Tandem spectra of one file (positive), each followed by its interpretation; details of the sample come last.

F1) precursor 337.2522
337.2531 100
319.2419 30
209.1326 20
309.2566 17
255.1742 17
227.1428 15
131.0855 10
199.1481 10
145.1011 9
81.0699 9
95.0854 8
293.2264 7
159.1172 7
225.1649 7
Ion formula C24H33O+; adduct and structure open. Possibly formed in the source. (p = 0.90). Retention 327 s.
Annotated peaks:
- m/z 337.2531 C24H33O+ precursor
- m/z 319.2419 C24H31+
- m/z 309.2566 C23H33+
- m/z 293.2264 C22H29+
- m/z 255.1742 C18H23O+
- m/z 227.1428 C16H19O+
- m/z 209.1326 C16H17+
- m/z 199.1481 C15H19+
- m/z 159.1172 C12H15+
- m/z 145.1011 C11H13+
- m/z 131.0855 C10H11+
- m/z 95.0854 C7H11+
- m/z 81.0699 C6H9+

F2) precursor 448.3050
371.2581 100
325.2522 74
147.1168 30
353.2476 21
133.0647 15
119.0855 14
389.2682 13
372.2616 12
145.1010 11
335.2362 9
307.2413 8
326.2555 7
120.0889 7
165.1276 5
Likely formula C26H38O5 ([M+NH4]+, ion C26H42NO5+). (p = 0.86). Retention 330 s.
Annotated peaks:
- m/z 389.2682 C24H37O4+
- m/z 371.2581 C24H35O3+
- m/z 353.2476 C24H33O2+
- m/z 335.2362 C24H31O+
- m/z 325.2522 C23H33O+
- m/z 307.2413 C23H31+
- m/z 165.1276 C11H17O+
- m/z 147.1168 C11H15+
- m/z 145.1010 C11H13+
- m/z 133.0647 C9H9O+
- m/z 119.0855 C9H11+

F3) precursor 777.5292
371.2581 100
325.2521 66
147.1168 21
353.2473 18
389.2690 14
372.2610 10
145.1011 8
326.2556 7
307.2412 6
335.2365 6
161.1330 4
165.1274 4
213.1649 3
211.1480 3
Ion formula C48H73O8+; adduct and structure open. Likely class: Steroids and steroid derivatives. (p = 1.00). Retention 331 s.
Annotated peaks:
- m/z 389.2690 C24H37O4+
- m/z 371.2581 C24H35O3+
- m/z 353.2473 C24H33O2+
- m/z 335.2365 C24H31O+
- m/z 325.2521 C23H33O+
- m/z 307.2412 C23H31+
- m/z 147.1168 C11H15+
- m/z 145.1011 C11H13+

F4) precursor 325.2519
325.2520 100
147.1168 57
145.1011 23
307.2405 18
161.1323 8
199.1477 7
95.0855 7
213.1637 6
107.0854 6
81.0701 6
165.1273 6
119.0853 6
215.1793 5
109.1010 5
Ion formula C23H33O+; adduct and structure open. (p = 0.99). Retention 331 s.
Annotated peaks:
- m/z 325.2520 C23H33O+ precursor
- m/z 215.1793 C16H23+
- m/z 213.1637 C16H21+
- m/z 199.1477 C15H19+
- m/z 165.1273 C11H17O+
- m/z 161.1323 C12H17+
- m/z 147.1168 C11H15+
- m/z 145.1011 C11H13+
- m/z 119.0853 C9H11+
- m/z 109.1010 C8H13+
- m/z 107.0854 C8H11+
- m/z 95.0855 C7H11+
- m/z 81.0701 C6H9+

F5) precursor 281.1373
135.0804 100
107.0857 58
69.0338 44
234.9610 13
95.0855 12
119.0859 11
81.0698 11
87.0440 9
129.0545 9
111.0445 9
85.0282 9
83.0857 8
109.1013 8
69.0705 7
Ion formula C15H21O5+; adduct and structure open. (p = 1.00). Retention 334 s.
Structure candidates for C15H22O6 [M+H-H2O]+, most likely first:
- Cc1ccc(C2OC(CO)C(O)C(C(O)CO)O2)cc1C, p=27%
- Cc1ccc(C2OCC(O)C(C(O)C(O)CO)O2)cc1C, p=9%
- Cc1ccc(C2OCC(O)C(C(O)C(O)CO)O2)c(C)c1, p=7%
- something else, p=57%
Annotated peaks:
- m/z 135.0804 C9H11O+
- m/z 129.0545 C6H9O3+
- m/z 119.0859 C9H11+
- m/z 111.0445 C6H7O2+
- m/z 109.1013 C8H13+
- m/z 107.0857 C8H11+
- m/z 95.0855 C7H11+
- m/z 87.0440 C4H7O2+
- m/z 85.0282 C4H5O2+
- m/z 83.0857 C6H11+
- m/z 81.0698 C6H9+
- m/z 69.0705 C5H9+
- m/z 69.0338 C4H5O+

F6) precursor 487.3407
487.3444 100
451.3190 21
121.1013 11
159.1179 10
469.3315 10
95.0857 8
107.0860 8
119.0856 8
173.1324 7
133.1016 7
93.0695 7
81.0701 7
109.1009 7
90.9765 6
Ion formula C30H47O5+; adduct and structure open. (p = 0.98). Retention 340 s.
Structure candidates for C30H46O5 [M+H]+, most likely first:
- 24-Hydroxyglycyrrhetic acid, CC1(C(=O)O)CCC2(C)CCC3(C)C(=CC(=O)C4C5(C)CCC(O)C(C)(CO)C5CCC43C)C2C1, p=6%
- CC1(C(=O)O)CCC2(C)CCC3(C)C(=CC(=O)C4C5(C)CC(O)C(O)C(C)(C)C5CCC43C)C2C1, p=4%
- something else, p=90%
Annotated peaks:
- m/z 487.3444 C30H47O5+ precursor
- m/z 469.3315 C30H45O4+
- m/z 451.3190 C30H43O3+
- m/z 173.1324 C13H17+
- m/z 133.1016 C10H13+
- m/z 121.1013 C9H13+
- m/z 119.0856 C9H11+
- m/z 109.1009 C8H13+
- m/z 107.0860 C8H11+
- m/z 95.0857 C7H11+
- m/z 93.0695 C7H9+
- m/z 81.0701 C6H9+

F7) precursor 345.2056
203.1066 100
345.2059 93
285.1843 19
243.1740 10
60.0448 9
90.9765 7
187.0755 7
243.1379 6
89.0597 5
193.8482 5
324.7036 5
Likely formula C21H28O4 ([M+H]+, ion C21H29O4+). (p = 0.96). Retention 342 s.
Structure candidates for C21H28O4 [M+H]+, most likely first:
- COC(=O)C1(C)CCCC2(C)c3cc(O)c(C(C)C)cc3C(=O)CC12, p=13%
- COC(=O)C1(C)CCCC2(C)c3cc(OC)c(C(C)=O)cc3CCC12, p=10%
- COC(=O)C1(C)CCCC2(C)c3ccc(C(C)C)cc3OC(=O)CC12, p=5%
- something else, p=72%
Annotated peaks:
- m/z 345.2059 C21H29O4+ precursor
- m/z 285.1843 C19H25O2+
- m/z 243.1740 C17H23O+
- m/z 243.1379 C16H19O2+
- m/z 203.1066 C13H15O2+
- m/z 187.0755 C12H11O2+

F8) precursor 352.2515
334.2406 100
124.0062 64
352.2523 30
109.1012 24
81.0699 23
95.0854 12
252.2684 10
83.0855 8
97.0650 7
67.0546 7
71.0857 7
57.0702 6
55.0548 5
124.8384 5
Likely formula C17H37NO4S ([M+H]+, ion C17H38NO4S+). (p = 0.97). Retention 343 s.
Structure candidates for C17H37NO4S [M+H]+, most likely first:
- Capnine, CC(C)CCCCCCCCCCCC(O)C(N)CS(=O)(=O)O, p=30%
- CCCCCCCCCCCCCCC(O)C(N)CS(=O)(=O)O (in silico), p=8%
- something else, p=62%
Annotated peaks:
- m/z 352.2523 C17H38NO4S+ precursor
- m/z 334.2406 C17H36NO3S+
- m/z 252.2684 C17H34N+
- m/z 124.0062 C2H6NO3S+
- m/z 109.1012 C8H13+
- m/z 97.0650 C6H9O+
- m/z 95.0854 C7H11+
- m/z 83.0855 C6H11+
- m/z 81.0699 C6H9+
- m/z 71.0857 C5H11+
- m/z 67.0546 C5H7+
- m/z 57.0702 C4H9+
- m/z 55.0548 C4H7+

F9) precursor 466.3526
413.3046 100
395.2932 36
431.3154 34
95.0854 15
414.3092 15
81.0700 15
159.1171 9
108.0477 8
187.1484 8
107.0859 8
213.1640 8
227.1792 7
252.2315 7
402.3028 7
Likely formula C27H44O5 ([M+NH4]+, ion C27H48NO5+). (p = 0.95). Retention 346 s.
Structure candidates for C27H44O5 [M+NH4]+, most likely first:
- CC(=CCCC(C)C1CCC2C3C(O)CC4CC(O)CCC4(C)C3CC(O)C12C)C(=O)O, p=9%
- CC(CCC(O)C(C)C(=O)O)C1CCC2C3C(O)C=C4CC(O)CCC4(C)C3CCC12C, p=7%
- something else, p=84%
Annotated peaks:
- m/z 431.3154 C27H43O4+
- m/z 413.3046 C27H41O3+
- m/z 395.2932 C27H39O2+
- m/z 252.2315 C16H30NO+
- m/z 227.1792 C17H23+
- m/z 213.1640 C16H21+
- m/z 187.1484 C14H19+
- m/z 159.1171 C12H15+
- m/z 107.0859 C8H11+
- m/z 95.0854 C7H11+
- m/z 81.0700 C6H9+

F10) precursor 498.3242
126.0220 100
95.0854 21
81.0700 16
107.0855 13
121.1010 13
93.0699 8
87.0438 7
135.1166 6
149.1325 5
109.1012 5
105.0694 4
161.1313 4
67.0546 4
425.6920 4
Likely formula C27H47NO5S ([M+H]+, ion C27H48NO5S+). (p = 0.92). Retention 353 s.
Annotated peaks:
- m/z 149.1325 C11H17+
- m/z 135.1166 C10H15+
- m/z 126.0220 C2H8NO3S+
- m/z 121.1010 C9H13+
- m/z 109.1012 C8H13+
- m/z 107.0855 C8H11+
- m/z 105.0694 C8H9+
- m/z 95.0854 C7H11+
- m/z 93.0699 C7H9+
- m/z 87.0438 C4H7O2+
- m/z 81.0700 C6H9+

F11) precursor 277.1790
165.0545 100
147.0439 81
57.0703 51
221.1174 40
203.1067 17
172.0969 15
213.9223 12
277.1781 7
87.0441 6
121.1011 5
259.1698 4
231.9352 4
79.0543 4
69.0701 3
Ion formula C17H25O3+; adduct and structure open. Likely class: Cinnamic acids and derivatives. (p = 1.00). Retention 355 s.
Annotated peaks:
- m/z 277.1781 C17H25O3+ precursor
- m/z 259.1698 C17H23O2+
- m/z 221.1174 C13H17O3+
- m/z 203.1067 C13H15O2+
- m/z 165.0545 C9H9O3+
- m/z 147.0439 C9H7O2+
- m/z 121.1011 C9H13+
- m/z 87.0441 C4H7O2+
- m/z 57.0703 C4H9+

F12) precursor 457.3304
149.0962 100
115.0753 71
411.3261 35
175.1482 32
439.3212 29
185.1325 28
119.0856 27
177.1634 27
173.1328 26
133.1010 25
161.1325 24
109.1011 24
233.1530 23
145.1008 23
Likely formula C29H44O4 ([M+H]+, ion C29H45O4+). (p = 0.85). Retention 369 s.
Structure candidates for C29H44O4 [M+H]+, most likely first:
- 30-Norhederagenin, C=C1CCC2(C(=O)O)CCC3(C)C(=CCC4C5(C)CCC(O)C(C)(CO)C5CCC43C)C2C1, p=11%
- CC(C)=CCCC1=C2C(CC3(C)C2CC(O)C2C4(C)CCC(O)C(C)C4CCC23C)OC1=O, p=4%
- something else, p=85%
Annotated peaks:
- m/z 439.3212 C29H43O3+
- m/z 411.3261 C28H43O2+
- m/z 233.1530 C15H21O2+
- m/z 185.1325 C14H17+
- m/z 177.1634 C13H21+
- m/z 175.1482 C13H19+
- m/z 173.1328 C13H17+
- m/z 161.1325 C12H17+
- m/z 149.0962 C10H13O+
- m/z 145.1008 C11H13+
- m/z 133.1010 C10H13+
- m/z 119.0856 C9H11+
- m/z 115.0753 C6H11O2+
- m/z 109.1011 C8H13+

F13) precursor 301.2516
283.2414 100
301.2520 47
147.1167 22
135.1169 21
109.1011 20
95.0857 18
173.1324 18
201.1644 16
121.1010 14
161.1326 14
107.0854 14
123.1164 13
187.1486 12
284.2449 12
Ion formula C21H33O+; adduct and structure open. (p = 1.00). Retention 370 s.
Annotated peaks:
- m/z 301.2520 C21H33O+ precursor
- m/z 283.2414 C21H31+
- m/z 201.1644 C15H21+
- m/z 187.1486 C14H19+
- m/z 173.1324 C13H17+
- m/z 161.1326 C12H17+
- m/z 147.1167 C11H15+
- m/z 135.1169 C10H15+
- m/z 123.1164 C9H15+
- m/z 121.1010 C9H13+
- m/z 109.1011 C8H13+
- m/z 107.0854 C8H11+
- m/z 95.0857 C7H11+

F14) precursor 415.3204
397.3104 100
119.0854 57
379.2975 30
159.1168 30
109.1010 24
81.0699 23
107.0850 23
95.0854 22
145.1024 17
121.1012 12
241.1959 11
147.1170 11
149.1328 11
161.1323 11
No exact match. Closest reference: Muricholic acid, CC(CCC(=O)O)C1CCC2C3C(O)C(O)C4CC(O)CCC4(C)C3CCC12C ([M+H-2H2O]+ 373.2737), shifted by +42.0470 (+C3H6). (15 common, 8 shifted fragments) That gives C27H43O3+. The formula is firmer than the structure. Retention 378 s.
Annotated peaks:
- m/z 397.3104 C27H41O2+
- m/z 241.1959 C18H25+
- m/z 161.1323 C12H17+
- m/z 159.1168 C12H15+
- m/z 149.1328 C11H17+
- m/z 147.1170 C11H15+
- m/z 121.1012 C9H13+
- m/z 119.0854 C9H11+
- m/z 109.1010 C8H13+
- m/z 107.0850 C8H11+
- m/z 95.0854 C7H11+
- m/z 81.0699 C6H9+

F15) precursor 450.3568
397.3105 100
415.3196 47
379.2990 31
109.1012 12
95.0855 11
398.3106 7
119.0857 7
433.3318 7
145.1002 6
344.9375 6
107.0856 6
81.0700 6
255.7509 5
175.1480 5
Likely formula C27H44O4 ([M+NH4]+, ion C27H48NO4+). (p = 0.95). Retention 378 s.
Structure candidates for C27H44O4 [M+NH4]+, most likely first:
- 3beta,7alpha-Dihydroxy-5-cholestenoate, CC(CCCC(C)C1CCC2C3C(O)C=C4CC(O)CCC4(C)C3CCC12C)C(=O)O, p=24%
- CC12CCC3C(C(CCCCCCCC(=O)O)CC4CC(=O)CCC43C)C1CCC2O, p=5%
- something else, p=71%
Annotated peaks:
- m/z 433.3318 C27H45O4+
- m/z 415.3196 C27H43O3+
- m/z 397.3105 C27H41O2+
- m/z 379.2990 C27H39O+
- m/z 175.1480 C13H19+
- m/z 145.1002 C11H13+
- m/z 119.0857 C9H11+
- m/z 109.1012 C8H13+
- m/z 107.0856 C8H11+
- m/z 95.0855 C7H11+
- m/z 81.0700 C6H9+

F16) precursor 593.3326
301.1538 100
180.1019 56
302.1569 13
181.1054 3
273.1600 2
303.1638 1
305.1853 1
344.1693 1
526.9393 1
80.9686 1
Ion formula C33H45N4O6+; adduct and structure open. (p = 1.00). Retention 391 s.
Annotated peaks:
- m/z 301.1538 C17H21N2O3+
- m/z 180.1019 C10H14NO2+

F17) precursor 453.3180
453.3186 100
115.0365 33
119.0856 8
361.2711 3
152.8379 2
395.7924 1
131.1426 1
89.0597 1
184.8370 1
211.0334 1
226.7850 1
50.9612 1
Likely formula C24H46O6 ([M+Na]+, ion C24H46NaO6+). (p = 0.92). Retention 392 s.
Annotated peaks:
- m/z 453.3186 C24H46NaO6+ precursor
- m/z 361.2711 C21H38NaO3+
- m/z 131.1426 C8H19O+
- m/z 119.0856 C9H11+
- m/z 115.0365 C3H8NaO3+

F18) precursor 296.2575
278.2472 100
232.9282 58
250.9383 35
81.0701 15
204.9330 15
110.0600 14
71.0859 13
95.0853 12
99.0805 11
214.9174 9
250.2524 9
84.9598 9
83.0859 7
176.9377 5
Ion formula C18H34NO2+; adduct and structure open. (p = 0.99). Retention 400 s.
Annotated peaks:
- m/z 278.2472 C18H32NO+
- m/z 250.2524 C17H32N+
- m/z 110.0600 C6H8NO+
- m/z 99.0805 C6H11O+
- m/z 95.0853 C7H11+
- m/z 83.0859 C6H11+
- m/z 81.0701 C6H9+
- m/z 71.0859 C5H11+

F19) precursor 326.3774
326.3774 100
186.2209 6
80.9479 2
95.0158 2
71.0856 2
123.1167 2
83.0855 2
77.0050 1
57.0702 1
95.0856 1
Ion formula C22H48N+; adduct and structure open. (p = 0.98). Retention 430 s.
Annotated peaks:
- m/z 326.3774 C22H48N+ precursor
- m/z 186.2209 C12H28N+
- m/z 83.0855 C6H11+
- m/z 71.0856 C5H11+
- m/z 57.0702 C4H9+

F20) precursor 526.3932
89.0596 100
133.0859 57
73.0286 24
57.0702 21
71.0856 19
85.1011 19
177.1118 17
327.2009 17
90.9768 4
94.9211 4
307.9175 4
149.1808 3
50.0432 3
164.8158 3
Likely formula C26H52O9 ([M+NH4]+, ion C26H56NO9+). Likely class: Carboxylic acids and derivatives. (p = 0.96). Retention 433 s.
Structure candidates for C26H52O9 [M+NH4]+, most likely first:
- CCCCCCCCCCCOCCOCCOCCOCCOCCOCCOCCOC=O (in silico), p=9%
- CCCCCCCCCCCC(=O)OCCOCCOCCOCCOCCOCCOCCO, p=6%
- something else, p=85%
Annotated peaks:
- m/z 327.2009 C14H31O8+
- m/z 177.1118 C8H17O4+
- m/z 133.0859 C6H13O3+
- m/z 89.0596 C4H9O2+
- m/z 85.1011 C6H13+
- m/z 73.0286 C3H5O2+
- m/z 71.0856 C5H11+
- m/z 57.0702 C4H9+

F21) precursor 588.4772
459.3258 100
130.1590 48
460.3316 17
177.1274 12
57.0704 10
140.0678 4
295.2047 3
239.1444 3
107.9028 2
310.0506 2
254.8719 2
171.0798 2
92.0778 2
The ion is best explained as C40H62NO2+. Retention 441 s.
Annotated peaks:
- m/z 459.3258 C32H43O2+
- m/z 177.1274 C12H17O+
- m/z 130.1590 C8H20N+
- m/z 57.0704 C4H9+

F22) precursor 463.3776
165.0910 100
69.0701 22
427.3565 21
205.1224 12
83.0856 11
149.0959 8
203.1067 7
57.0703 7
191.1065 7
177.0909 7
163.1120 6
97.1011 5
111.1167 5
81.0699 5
Ion formula C29H51O4+; adduct and structure open. (p = 1.00). Retention 479 s.
Annotated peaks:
- m/z 427.3565 C29H47O2+
- m/z 205.1224 C13H17O2+
- m/z 203.1067 C13H15O2+
- m/z 191.1065 C12H15O2+
- m/z 177.0909 C11H13O2+
- m/z 165.0910 C10H13O2+
- m/z 163.1120 C11H15O+
- m/z 149.0959 C10H13O+
- m/z 111.1167 C8H15+
- m/z 97.1011 C7H13+
- m/z 83.0856 C6H11+
- m/z 81.0699 C6H9+
- m/z 69.0701 C5H9+
- m/z 57.0703 C4H9+

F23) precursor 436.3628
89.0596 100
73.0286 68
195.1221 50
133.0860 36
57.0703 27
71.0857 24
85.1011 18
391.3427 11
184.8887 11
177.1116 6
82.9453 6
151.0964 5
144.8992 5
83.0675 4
Likely formula C23H46O6 ([M+NH4]+, ion C23H50NO6+). Likely class: Carboxylic acids and derivatives. (p = 0.90). Retention 500 s.
Structure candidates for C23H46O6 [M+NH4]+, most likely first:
- CCCCCCCCCCCCCCOCCOCCOCCOCCOC=O (in silico), p=21%
- something else, p=79%
Annotated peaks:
- m/z 391.3427 C22H47O5+
- m/z 195.1221 C8H19O5+
- m/z 151.0964 C6H15O4+
- m/z 85.1011 C6H13+
- m/z 73.0286 C3H5O2+
- m/z 71.0857 C5H11+
- m/z 57.0703 C4H9+

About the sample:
Organism: Mus musculus
Acquired on: Q Exactive
Preparation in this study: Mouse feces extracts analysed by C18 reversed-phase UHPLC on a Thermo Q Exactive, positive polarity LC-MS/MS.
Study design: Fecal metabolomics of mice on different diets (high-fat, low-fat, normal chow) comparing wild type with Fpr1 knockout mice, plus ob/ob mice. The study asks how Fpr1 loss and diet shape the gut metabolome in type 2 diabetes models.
Medium: high-fat diet
Genotype: Fpr1 knockout
Material: feces
Project: SEED - Fpr1
